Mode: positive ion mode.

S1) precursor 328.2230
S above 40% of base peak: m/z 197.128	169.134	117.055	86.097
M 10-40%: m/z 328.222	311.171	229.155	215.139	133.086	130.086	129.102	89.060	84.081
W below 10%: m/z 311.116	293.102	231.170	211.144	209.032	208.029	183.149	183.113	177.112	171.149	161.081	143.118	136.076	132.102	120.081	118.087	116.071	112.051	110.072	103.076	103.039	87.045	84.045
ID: Ion C16H30N3O4+, likely [M+H]+ of C16H29N3O4; structure open. Elutes at 3.6 min.
Annotated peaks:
  328.222 C16H30N3O4+ precursor
  231.170 C11H23N2O3+ (C5H7NO lost)
  229.155 C11H21N2O3+ (C5H9NO lost)
  215.139 C10H19N2O3+ (C6H11NO lost)
  211.144 C11H19N2O2+ (C5H11NO2 lost)
  197.128 C10H17N2O2+ (C6H13NO2 lost)
  183.149 C10H19N2O+ (C6H11NO3 lost)
  183.113 C9H15N2O2+ (C7H15NO2 lost)
  171.149 C9H19N2O+ (C7H11NO3 lost)
  169.134 C9H17N2O+ (C7H13NO3 lost)
  161.081 C7H13O4+ (C9H17N3 lost)
  136.076 C8H10NO+ (C8H20N2O3 lost)
  132.102 C6H14NO2+ (C10H16N2O2 lost)
  130.086 C6H12NO2+ (C10H18N2O2 lost)
  129.102 C6H13N2O+ (C10H17NO3 lost)
  120.081 C8H10N+
  117.055 C5H9O3+
  116.071 C5H10NO2+
  110.072 C5H8N3+
  103.076 C5H11O2+
  103.039 C4H7O3+
  86.097 C5H12N+
  84.081 C5H10N+
  84.045 C4H6NO+

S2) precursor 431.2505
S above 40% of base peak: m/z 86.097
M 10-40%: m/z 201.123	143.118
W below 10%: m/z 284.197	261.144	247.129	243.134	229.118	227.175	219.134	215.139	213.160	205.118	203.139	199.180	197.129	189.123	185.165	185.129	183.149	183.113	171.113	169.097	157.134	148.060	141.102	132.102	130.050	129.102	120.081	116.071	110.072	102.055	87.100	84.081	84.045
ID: Ion C19H35N4O7+, likely [M+H]+ of C19H34N4O7; structure open. Elutes at 3.7 min.
Annotated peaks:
  261.144 C11H21N2O5+ (C8H14N2O2 lost)
  247.129 C10H19N2O5+ (C9H16N2O2 lost)
  243.134 C11H19N2O4+ (C8H16N2O3 lost)
  229.118 C10H17N2O4+
  227.175 C12H23N2O2+
  215.139 C10H19N2O3+
  213.160 C11H21N2O2+
  203.139 C9H19N2O3+
  201.123 C9H17N2O3+
  199.180 C11H23N2O+
  197.129 C10H17N2O2+
  189.123 C8H17N2O3+
  185.165 C10H21N2O+
  185.129 C9H17N2O2+
  183.113 C9H15N2O2+
  171.113 C8H15N2O2+
  157.134 C8H17N2O+
  148.060 C5H10NO4+
  143.118 C7H15N2O+
  132.102 C6H14NO2+
  129.102 C6H13N2O+
  120.081 C8H10N+
  102.055 C4H8NO2+
  86.097 C5H12N+
  84.081 C5H10N+
  84.045 C4H6NO+

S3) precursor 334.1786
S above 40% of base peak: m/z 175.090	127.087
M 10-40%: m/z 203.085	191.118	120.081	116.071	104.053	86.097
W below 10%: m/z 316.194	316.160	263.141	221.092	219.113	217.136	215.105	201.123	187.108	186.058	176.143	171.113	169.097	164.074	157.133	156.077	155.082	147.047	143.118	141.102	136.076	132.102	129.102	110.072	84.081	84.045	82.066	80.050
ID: Ion C14H28N3O4S+, likely [M+H]+ of C14H27N3O4S; structure open. Elutes at 3.6 min.
Annotated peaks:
  203.085 C8H15N2O2S+ (C6H13NO2 lost)
  191.118 C11H15N2O+ (C3H13NO3S lost)
  187.108 C8H15N2O3+ (C6H13NOS lost)
  175.090 C7H15N2OS+ (C7H13NO3 lost)
  164.074 C6H14NO2S+ (C8H14N2O2 lost)
  156.077 C6H10N3O2+ (C8H18O2S lost)
  143.118 C7H15N2O+ (C7H13NO3S lost)
  141.102 C7H13N2O+ (C7H15NO3S lost)
  132.102 C6H14NO2+
  129.102 C6H13N2O+
  127.087 C6H11N2O+
  120.081 C8H10N+
  116.071 C5H10NO2+
  110.072 C5H8N3+
  104.053 C4H10NS+
  86.097 C5H12N+
  84.081 C5H10N+
  82.066 C5H8N+

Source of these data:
Source given for the study: environmental samples
Acquired on: Q Exactive
Study design: Seawater dissolved organic matter from a California red tide event was profiled by LC-MS/MS in positive mode. Samples were acquired with standard data-dependent acquisition and with IODA-guided acquisition, across several sample types and sites with triplicate injections.
Method: IODA acquisition, positive mode
Material: seawater dissolved organic matter
Project: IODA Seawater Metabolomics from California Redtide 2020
